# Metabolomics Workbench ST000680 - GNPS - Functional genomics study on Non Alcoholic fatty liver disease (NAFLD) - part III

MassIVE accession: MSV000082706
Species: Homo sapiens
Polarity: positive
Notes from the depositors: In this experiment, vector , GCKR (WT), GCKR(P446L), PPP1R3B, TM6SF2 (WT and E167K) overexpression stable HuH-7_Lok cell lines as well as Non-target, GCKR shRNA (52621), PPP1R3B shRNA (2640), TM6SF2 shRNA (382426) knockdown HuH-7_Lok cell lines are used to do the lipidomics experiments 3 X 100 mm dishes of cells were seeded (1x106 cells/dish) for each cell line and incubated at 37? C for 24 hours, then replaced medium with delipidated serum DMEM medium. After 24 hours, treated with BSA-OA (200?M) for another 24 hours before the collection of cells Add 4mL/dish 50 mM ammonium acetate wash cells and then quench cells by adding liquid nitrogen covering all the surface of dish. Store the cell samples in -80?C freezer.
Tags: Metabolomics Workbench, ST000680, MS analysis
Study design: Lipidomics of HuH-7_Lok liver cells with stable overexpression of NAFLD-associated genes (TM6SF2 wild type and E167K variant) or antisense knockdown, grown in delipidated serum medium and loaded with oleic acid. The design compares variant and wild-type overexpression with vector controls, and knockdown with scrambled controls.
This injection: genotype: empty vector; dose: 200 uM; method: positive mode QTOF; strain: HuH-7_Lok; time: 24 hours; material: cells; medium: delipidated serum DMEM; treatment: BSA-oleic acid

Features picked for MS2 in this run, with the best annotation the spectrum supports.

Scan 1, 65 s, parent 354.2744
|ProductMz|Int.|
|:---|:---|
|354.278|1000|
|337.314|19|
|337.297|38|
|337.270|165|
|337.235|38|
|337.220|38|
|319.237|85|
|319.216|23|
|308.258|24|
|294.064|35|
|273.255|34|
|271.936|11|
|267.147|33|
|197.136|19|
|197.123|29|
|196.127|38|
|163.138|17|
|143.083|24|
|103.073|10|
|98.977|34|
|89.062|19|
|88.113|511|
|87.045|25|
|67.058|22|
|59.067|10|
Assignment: Not annotated.

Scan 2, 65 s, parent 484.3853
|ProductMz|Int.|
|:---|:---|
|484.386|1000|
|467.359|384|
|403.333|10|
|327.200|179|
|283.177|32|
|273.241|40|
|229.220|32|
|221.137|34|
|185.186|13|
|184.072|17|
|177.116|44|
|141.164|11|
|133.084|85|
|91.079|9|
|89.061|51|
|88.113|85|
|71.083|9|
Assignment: Fragment formulas: 467.359 C24H51O8+, 327.200 C14H31O8+, 221.137 C10H21O5+. Ion formula C24H54NO8+; adduct and structure open. Class: Organooxygen compounds.

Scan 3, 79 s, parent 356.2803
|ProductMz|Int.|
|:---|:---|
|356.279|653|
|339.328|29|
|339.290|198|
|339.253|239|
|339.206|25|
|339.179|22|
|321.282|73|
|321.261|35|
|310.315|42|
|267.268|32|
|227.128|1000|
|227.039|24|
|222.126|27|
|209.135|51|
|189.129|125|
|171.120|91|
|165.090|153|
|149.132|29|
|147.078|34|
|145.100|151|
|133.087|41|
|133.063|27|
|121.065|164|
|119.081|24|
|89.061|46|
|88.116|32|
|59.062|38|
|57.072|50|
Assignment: Ion formula C20H38NO4+; adduct and structure open.

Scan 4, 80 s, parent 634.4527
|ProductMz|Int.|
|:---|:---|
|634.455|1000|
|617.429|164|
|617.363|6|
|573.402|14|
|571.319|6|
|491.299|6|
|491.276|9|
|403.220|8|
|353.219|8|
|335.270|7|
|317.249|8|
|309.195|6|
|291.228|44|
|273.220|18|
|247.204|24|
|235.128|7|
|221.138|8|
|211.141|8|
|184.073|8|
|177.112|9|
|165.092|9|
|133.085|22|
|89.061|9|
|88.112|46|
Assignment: Ion formula C33H64NO10+; adduct and structure open. Class: Phenol ethers.

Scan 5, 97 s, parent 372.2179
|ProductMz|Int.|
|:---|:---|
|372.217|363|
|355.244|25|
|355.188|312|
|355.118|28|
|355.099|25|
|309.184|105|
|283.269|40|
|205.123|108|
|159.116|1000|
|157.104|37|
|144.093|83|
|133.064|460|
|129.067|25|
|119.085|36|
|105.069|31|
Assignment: Fragment formulas: 309.184 C21H25O2+, 205.123 C13H17O2+, 159.116 C12H15+, 133.064 C9H9O+. Likely formula C22H26O4 ([M+NH4]+, ion C22H30NO4+).

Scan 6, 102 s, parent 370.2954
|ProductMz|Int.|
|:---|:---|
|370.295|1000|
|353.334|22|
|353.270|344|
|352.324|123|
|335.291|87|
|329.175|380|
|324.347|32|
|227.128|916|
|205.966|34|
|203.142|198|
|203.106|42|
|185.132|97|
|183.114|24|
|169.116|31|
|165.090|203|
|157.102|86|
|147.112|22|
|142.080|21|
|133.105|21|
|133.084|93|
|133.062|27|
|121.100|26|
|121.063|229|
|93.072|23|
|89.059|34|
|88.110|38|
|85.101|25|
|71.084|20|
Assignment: Assigned ions: 353.270 C21H37O4+, 227.128 C12H19O4+, 203.142 C14H19O+, 165.090 C10H13O2+. Likely formula C21H36O4 ([M+NH4]+, ion C21H40NO4+).
Ranked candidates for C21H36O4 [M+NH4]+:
- 0.38 CCCCCCC(C)(C)c1ccc(OCCOCCOCCO)cc1
- 0.62 not listed

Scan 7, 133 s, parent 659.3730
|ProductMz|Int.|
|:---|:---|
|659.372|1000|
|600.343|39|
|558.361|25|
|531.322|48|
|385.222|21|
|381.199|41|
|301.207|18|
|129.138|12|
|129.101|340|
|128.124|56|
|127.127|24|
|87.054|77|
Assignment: Fragment formulas: 531.322 C34H39N6+, 381.199 C28H26F+. Best formula C38H43FN10 as [M+H]+; not identified further.

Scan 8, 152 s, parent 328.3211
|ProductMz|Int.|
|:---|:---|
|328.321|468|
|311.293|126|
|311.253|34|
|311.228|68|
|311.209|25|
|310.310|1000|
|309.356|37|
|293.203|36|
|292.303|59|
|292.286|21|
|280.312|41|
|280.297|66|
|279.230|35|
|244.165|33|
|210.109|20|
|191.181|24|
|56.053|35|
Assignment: Fragments: 311.293 C20H39O2+, 310.310 C20H40NO+. Ion formula C20H42NO2+; adduct and structure open.
Ranked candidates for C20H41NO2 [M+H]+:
- 0.22 N,N-Dimethylsphingosine, CCCCCCCCCCCCCC=CC(O)C(CO)N(C)C
- 0.05 6-(tetradecylamino)hexanoic acid, CCCCCCCCCCCCCCNCCCCCC(=O)O
- 0.04 NAE 18:0, CCCCCCCCCCCCCCCCCC(=O)NCCO
- 0.69 not listed

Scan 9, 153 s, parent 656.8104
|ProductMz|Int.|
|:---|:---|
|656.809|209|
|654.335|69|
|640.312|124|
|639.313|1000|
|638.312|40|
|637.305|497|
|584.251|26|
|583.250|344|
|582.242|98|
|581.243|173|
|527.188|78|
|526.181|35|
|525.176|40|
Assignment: Not annotated.

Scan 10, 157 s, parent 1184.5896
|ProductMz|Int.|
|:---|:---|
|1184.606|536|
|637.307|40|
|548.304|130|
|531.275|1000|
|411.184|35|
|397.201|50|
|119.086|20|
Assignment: Unassigned.

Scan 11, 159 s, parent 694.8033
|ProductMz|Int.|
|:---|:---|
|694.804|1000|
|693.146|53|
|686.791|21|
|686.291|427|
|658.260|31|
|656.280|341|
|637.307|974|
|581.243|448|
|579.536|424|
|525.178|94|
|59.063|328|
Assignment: Not annotated.

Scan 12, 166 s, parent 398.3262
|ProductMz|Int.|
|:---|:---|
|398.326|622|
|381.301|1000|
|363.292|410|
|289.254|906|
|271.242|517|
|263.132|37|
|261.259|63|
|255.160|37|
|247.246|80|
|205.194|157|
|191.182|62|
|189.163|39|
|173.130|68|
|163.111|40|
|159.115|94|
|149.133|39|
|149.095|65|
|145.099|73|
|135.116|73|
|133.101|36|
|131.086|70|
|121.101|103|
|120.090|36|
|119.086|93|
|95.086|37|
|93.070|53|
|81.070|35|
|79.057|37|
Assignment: Fragment formulas: 381.301 C23H41O4+, 363.292 C23H39O3+, 289.254 C20H33O+, 271.242 C20H31+, 205.194 C15H25+, 121.101 C9H13+. Ion formula C23H44NO4+; adduct and structure open. Class: Glycerolipids.

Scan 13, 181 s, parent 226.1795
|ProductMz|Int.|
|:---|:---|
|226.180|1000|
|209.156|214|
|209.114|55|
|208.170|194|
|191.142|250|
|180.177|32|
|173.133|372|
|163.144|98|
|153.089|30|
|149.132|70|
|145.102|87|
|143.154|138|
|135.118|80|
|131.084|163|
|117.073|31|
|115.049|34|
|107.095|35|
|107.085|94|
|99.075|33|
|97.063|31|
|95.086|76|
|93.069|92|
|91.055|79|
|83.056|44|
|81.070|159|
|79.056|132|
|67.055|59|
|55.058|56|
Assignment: Ion formula C13H24NO2+; adduct and structure open.

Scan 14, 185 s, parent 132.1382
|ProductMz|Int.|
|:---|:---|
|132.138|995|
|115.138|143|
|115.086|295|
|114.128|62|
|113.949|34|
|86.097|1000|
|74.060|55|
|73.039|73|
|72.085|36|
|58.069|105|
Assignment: Likely formula C7H17NO ([M+H]+, ion C7H18NO+). Class: Organonitrogen compounds.

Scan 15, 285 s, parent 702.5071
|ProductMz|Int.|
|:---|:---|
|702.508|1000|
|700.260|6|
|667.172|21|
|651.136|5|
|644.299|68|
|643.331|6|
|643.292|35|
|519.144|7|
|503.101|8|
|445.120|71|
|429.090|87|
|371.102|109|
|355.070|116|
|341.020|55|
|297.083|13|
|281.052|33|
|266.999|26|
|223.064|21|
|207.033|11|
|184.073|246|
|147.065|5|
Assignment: phosphatidylcholine; PC 30:2; C38H72NO8P; [M+H]+. Sum composition; the individual chains are not resolved.

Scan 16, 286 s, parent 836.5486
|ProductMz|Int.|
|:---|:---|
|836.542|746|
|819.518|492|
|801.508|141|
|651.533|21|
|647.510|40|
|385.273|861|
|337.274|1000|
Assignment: Tentative composition C46H79NO10P+.

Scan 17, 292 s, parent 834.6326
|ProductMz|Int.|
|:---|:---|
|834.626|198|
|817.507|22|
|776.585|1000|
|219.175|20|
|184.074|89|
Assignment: No confident match or formula.

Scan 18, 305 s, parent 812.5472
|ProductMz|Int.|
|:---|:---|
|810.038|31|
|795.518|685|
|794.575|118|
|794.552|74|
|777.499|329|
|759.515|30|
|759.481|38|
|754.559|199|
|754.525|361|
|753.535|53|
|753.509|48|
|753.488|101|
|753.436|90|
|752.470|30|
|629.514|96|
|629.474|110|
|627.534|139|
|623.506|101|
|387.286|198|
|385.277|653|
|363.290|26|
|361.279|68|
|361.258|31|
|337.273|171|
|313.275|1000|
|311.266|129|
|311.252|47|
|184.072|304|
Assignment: Assigned ions: 795.518 C44H76O10P+, 753.509 C42H74O9P+, 629.514 C40H69O5+, 627.534 C41H71O4+, 337.273 C21H37O3+, 313.275 C19H37O3+. Ion formula C44H79NO10P+; adduct and structure open. Class: Glycerophospholipids.

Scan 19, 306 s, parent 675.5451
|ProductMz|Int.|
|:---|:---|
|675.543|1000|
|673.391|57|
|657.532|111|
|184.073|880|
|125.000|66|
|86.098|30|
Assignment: Fragments: 657.532 C37H74N2O5P+, 184.073 C5H15NO4P+. [M+H]+ of SM 32:1;O2, C37H75N2O6P (rule-based lipid annotation).

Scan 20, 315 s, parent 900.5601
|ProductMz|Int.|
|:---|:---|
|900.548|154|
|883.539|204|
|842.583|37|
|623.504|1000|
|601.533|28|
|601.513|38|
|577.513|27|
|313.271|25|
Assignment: Level 3: PI 38:6 | C47H79O13P | [M+NH4]+.

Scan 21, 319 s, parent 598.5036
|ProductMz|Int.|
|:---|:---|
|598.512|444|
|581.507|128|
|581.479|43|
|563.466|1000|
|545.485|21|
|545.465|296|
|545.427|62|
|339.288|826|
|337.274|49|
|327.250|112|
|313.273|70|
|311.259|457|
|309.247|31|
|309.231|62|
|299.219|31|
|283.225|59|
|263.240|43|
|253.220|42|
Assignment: Assigned ions: 581.479 C35H65O6+, 563.466 C35H63O5+, 339.288 C21H39O3+, 337.274 C21H37O3+, 313.273 C19H37O3+, 311.259 C19H35O3+. Ion formula C35H68NO6+; adduct and structure open. Class: Glycerolipids.

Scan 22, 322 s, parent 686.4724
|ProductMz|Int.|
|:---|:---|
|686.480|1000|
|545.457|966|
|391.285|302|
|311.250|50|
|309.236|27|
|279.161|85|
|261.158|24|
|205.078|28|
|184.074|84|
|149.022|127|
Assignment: Fragment formulas: 545.457 C35H61O4+, 391.285 C24H39O4+. The ion is best explained as C37H69NO8P+.
